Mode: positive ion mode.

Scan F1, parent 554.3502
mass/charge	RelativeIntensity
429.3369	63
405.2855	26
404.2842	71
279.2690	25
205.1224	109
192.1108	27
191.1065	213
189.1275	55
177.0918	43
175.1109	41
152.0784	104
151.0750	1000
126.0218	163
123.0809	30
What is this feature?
Likely formula C30H51NO6S ([M+H]+, ion C30H52NO6S+). (p = 0.99). It comes off at 410 s.
Chance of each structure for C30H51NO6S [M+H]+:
Cc1c(O)cc2c(c1C)OC(C)(CCCC(C)CCCC(C)CCCC(C)C(=O)NCCS(=O)(=O)O)CC2 (in silico): 21%
not listed: 79%
Peak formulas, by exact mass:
m/z 126.0218 C2H8NO3S+
m/z 151.0750 C9H11O2+
m/z 175.1109 C12H15O+
m/z 177.0918 C11H13O2+
m/z 189.1275 C13H17O+
m/z 191.1065 C12H15O2+
m/z 205.1224 C13H17O2+
m/z 429.3369 C28H45O3+

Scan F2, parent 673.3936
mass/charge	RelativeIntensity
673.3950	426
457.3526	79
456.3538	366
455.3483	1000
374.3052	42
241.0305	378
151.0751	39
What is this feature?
Not annotated. It comes off at 461 s.

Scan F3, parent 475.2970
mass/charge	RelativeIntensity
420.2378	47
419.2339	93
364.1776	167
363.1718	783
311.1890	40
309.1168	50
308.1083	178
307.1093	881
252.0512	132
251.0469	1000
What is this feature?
Likely formula C28H43O4P ([M+H]+, ion C28H44O4P+). Class: Organic phosphoric acids and derivatives. (p = 0.90). It comes off at 474 s.
Chance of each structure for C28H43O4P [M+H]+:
bis(2,4-ditert-butylphenyl) hydrogen phosphate, CC(C)(C)c1ccc(OP(=O)(O)Oc2ccc(C(C)(C)C)cc2C(C)(C)C)c(C(C)(C)C)c1: 30%
bis(2,6-ditert-butylphenyl) hydrogen phosphate, CC(C)(C)c1cccc(C(C)(C)C)c1OP(=O)(O)Oc1c(C(C)(C)C)cccc1C(C)(C)C: 7%
CC(C)(C)CC(C)(C)c1ccc(OP(=O)(O)Oc2ccc(C(C)(C)CC(C)(C)C)cc2)cc1: 4%
bis(3,5-ditert-butylphenyl) hydrogen phosphate, CC(C)(C)c1cc(OP(=O)(O)Oc2cc(C(C)(C)C)cc(C(C)(C)C)c2)cc(C(C)(C)C)c1: 3%
not listed: 56%
Peak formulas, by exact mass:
m/z 251.0469 C12H12O4P+
m/z 307.1093 C16H20O4P+
m/z 363.1718 C20H28O4P+
m/z 419.2339 C24H36O4P+ (C4H8 lost)

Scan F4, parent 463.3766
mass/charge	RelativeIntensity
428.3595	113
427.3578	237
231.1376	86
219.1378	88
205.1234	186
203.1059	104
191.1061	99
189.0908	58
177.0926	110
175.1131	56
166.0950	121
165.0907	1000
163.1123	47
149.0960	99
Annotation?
Likely formula C29H50O4 ([M+H]+, ion C29H51O4+). Class: Prenol lipids. (p = 0.97). It comes off at 497 s.
Chance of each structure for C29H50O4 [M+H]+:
Cc1c(C)c2c(c(C)c1O)CCC(C)(CCCC(C)CCCC(C)(O)CCCC(C)(C)O)O2: 22%
Cc1c(C)c2c(c(C)c1O)CCC(C)(CCCC(C)CC(O)CC(C)CCCC(C)(C)O)O2: 5%
CC1=C(C)C(=O)C(CCC(C)(O)CCCC(C)CCCC(C)CCCC(C)CO)=C(C)C1=O: 4%
not listed: 69%
Peak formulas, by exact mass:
m/z 149.0960 C10H13O+
m/z 163.1123 C11H15O+
m/z 165.0907 C10H13O2+
m/z 189.0908 C12H13O2+
m/z 191.1061 C12H15O2+
m/z 203.1059 C13H15O2+
m/z 219.1378 C14H19O2+
m/z 231.1376 C15H19O2+
m/z 427.3578 C29H47O2+ (2 H2O lost)

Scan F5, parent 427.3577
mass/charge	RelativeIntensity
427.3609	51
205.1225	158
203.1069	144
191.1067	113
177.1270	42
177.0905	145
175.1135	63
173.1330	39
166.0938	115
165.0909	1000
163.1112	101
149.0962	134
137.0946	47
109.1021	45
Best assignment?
Ion formula C29H47O2+; adduct and structure open. Class: Prenol lipids. (p = 0.94). It comes off at 498 s.
Chance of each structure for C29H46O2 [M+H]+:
CC(C)=CCCC(C)=CCCC(C)CCCC1(C)CCc2c(C)c(O)c(C)c(C)c2O1: 48%
not listed: 52%
Peak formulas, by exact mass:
m/z 109.1021 C8H13+
m/z 149.0962 C10H13O+
m/z 163.1112 C11H15O+
m/z 165.0909 C10H13O2+
m/z 177.0905 C11H13O2+
m/z 177.1270 C12H17O+
m/z 191.1067 C12H15O2+
m/z 203.1069 C13H15O2+
m/z 205.1225 C13H17O2+
m/z 427.3609 precursor

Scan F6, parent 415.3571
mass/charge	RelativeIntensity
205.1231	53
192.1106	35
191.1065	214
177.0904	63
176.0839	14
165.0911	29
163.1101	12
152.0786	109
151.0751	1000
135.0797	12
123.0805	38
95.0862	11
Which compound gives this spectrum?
Ion formula probably C28H47O2+. Class: Prenol lipids. (p = 0.87). It comes off at 521 s.
Peak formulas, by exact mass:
m/z 151.0751 C9H11O2+
m/z 177.0904 C11H13O2+
m/z 191.1065 C12H15O2+
m/z 205.1231 C13H17O2+

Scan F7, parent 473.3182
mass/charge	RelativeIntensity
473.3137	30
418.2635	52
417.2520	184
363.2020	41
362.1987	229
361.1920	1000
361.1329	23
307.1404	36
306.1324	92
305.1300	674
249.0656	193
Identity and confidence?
Likely formula C29H45O3P ([M+H]+, ion C29H46O3P+). Class: Benzene and substituted derivatives. (p = 0.94). It comes off at 559 s.
Chance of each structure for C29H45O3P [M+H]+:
CC(C)(C)c1ccc(OP(C)(=O)Oc2ccc(C(C)(C)C)cc2C(C)(C)C)c(C(C)(C)C)c1: 25%
bis(2,4-ditert-butylphenyl) methyl phosphite, COP(Oc1ccc(C(C)(C)C)cc1C(C)(C)C)Oc1ccc(C(C)(C)C)cc1C(C)(C)C: 14%
Cc1cc(C(C)(C)C)c(OP(O)Oc2ccc(C(C)(C)C)cc2C(C)(C)C)c(C(C)(C)C)c1: 11%
not listed: 50%
Peak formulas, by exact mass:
m/z 305.1300 C17H22O3P+
m/z 361.1920 C21H30O3P+
m/z 473.3137 precursor

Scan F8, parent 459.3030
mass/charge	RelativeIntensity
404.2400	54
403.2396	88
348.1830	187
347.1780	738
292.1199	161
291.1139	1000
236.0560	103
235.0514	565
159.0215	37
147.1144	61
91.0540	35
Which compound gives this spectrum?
Likely formula C28H43O3P ([M+H]+, ion C28H44O3P+). Class: Benzene and substituted derivatives. (p = 0.91). It comes off at 564 s.
Chance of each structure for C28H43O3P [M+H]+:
bis(2,4-ditert-butylphenyl) hydrogen phosphite, CC(C)(C)c1ccc(OP(O)Oc2ccc(C(C)(C)C)cc2C(C)(C)C)c(C(C)(C)C)c1: 49%
bis(3,5-ditert-butylphenyl) hydrogen phosphite, CC(C)(C)c1cc(OP(O)Oc2cc(C(C)(C)C)cc(C(C)(C)C)c2)cc(C(C)(C)C)c1: 3%
bis(3,4-ditert-butylphenyl) hydrogen phosphite, CC(C)(C)c1ccc(OP(O)Oc2ccc(C(C)(C)C)c(C(C)(C)C)c2)cc1C(C)(C)C: 3%
not listed: 45%
Peak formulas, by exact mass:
m/z 235.0514 C12H12O3P+
m/z 291.1139 C16H20O3P+
m/z 347.1780 C20H28O3P+
m/z 403.2396 C24H36O3P+ (C4H8 lost)

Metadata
Species: Mus musculus
Acquired on: impact
Method: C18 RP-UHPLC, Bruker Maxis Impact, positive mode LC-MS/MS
Tags: GNPS, Metabolomics, mus musculus
